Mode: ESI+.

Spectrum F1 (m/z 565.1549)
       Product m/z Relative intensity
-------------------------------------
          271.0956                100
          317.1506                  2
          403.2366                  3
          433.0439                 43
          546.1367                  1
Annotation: Composition C26H29O14+; not identified further. It comes off at 47.1 min. Energy setting: 35.
Peaks: 271.0956: C16H15O4+

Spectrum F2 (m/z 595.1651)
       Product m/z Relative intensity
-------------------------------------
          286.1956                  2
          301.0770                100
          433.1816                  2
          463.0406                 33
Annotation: Composition C27H31O15+; not identified further. It comes off at 47.2 min. Energy setting: 35.
Candidates, with the chance of each: Peonidin 3-O-sambubioside, COc1cc(-c2[o+]c3cc(O)cc(O)c3cc2OC2OC(CO)C(O)C(O)C2OC2OCC(O)C(O)C2O)ccc1O as [M]+ (0.05) | COc1cc(-c2[o+]c3cc(O)cc(O)c3cc2OC2OC(CO)C(OC3OC(CO)C(O)C3O)C(O)C2O)ccc1O as [M]+ (0.04) | COc1ccc(-c2cc(=O)c3c(O)cc(OC4OC(CO)C(OC5OCC(O)C(O)C5O)C(O)C4O)cc3o2)cc1O as [M+H]+ (0.03) | something else (0.88)
Peaks: 301.0770: C9H17O11+

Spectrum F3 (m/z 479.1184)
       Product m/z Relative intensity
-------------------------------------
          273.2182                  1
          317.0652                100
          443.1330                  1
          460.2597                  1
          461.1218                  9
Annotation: Composition C22H23O12+; not identified further. It comes off at 47.5 min. Energy setting: 35.
Peaks: 317.0652: C16H13O7+ (loss of C6H10O5)

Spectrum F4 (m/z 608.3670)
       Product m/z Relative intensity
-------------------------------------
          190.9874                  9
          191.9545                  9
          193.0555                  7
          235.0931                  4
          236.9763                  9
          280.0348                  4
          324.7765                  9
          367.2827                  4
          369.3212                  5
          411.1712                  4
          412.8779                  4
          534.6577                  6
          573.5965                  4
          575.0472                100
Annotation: Not annotated. It comes off at 48.5 min. Energy setting: 35.

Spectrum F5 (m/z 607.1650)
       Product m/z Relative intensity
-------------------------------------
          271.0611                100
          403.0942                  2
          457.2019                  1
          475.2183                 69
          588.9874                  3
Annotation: Composition C28H31O15+; not identified further. It comes off at 52.5 min. Energy setting: 35.
Candidates for C28H30O15 [M+H]+, with the chance of each: 6''-Acetylapiin, CC(=O)OCC1OC(Oc2cc(O)c3c(=O)cc(-c4ccc(O)cc4)oc3c2)C(OC2OCC(O)(CO)C2O)C(O)C1O (0.17) | CC(=O)OC1C(Oc2cc(O)c3c(=O)cc(-c4ccc(O)cc4)oc3c2)OC(COC2OCC(O)(CO)C2O)C(O)C1O (0.06) | CC(=O)Oc1cc(OC2OC(CO)C(OC3OCC(O)(CO)C3O)C(O)C2O)cc2oc(-c3ccc(O)cc3)cc(=O)c12 (0.05) | something else (0.72)
Peaks: 271.0611: C15H11O5+

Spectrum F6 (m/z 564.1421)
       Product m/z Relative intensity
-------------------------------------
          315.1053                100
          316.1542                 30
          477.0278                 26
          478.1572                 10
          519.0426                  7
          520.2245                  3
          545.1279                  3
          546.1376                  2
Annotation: Formula only (level 4): ion C26H20F2N7O6+; adduct uncertain. It comes off at 55.3 min. Energy setting: 35.
Peaks: 478.1572: C24H20F2N6O3+•

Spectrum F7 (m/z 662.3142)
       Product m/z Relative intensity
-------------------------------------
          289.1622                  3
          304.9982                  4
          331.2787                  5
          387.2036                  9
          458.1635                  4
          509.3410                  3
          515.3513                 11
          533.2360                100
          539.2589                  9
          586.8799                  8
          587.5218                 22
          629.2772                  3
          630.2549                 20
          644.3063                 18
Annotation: C37H46FN3O5P+ fits the precursor and fragments; [M+H]+ of C37H45FN3O5P. Structure not assigned. It comes off at 60.5 min. Energy setting: 35.
Peaks: 331.2787: C23H36F+ | 387.2036: C18H32N2O5P+ | 515.3513: C33H45N3O2+• | 644.3063: C37H44FN3O4P+ (loss of H2O)

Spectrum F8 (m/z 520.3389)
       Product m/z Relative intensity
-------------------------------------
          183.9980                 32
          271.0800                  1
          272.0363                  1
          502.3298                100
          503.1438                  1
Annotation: Composition C26H51NO7P+; not identified further. It comes off at 82.4 min. Energy setting: 35.
Peaks: 502.3298: C26H49NO6P+ (loss of H2O)

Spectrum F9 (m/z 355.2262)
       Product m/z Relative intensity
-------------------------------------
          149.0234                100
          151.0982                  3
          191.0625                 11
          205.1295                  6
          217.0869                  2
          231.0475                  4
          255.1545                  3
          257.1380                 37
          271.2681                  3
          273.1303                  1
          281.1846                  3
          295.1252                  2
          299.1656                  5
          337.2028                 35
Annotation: Composition C23H31O3+; not identified further. Another ion of the same compound would help confirm this. It comes off at 83.3 min. Energy setting: 35.
Peaks: 149.0234: C8H5O3+ | 299.1656: C19H23O3+ (loss of C4H8)

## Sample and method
Listed for the study as a whole: Petroselinum crispum, blank sample
Instrument: LTQ-FT (Thermo Fisher Scientific)
Sample: tissue: shoot; cultivar: Paramount; treatment: greenhouse grown; organism: Petroselinum crispum
Project: LC-MS analysis of parsley
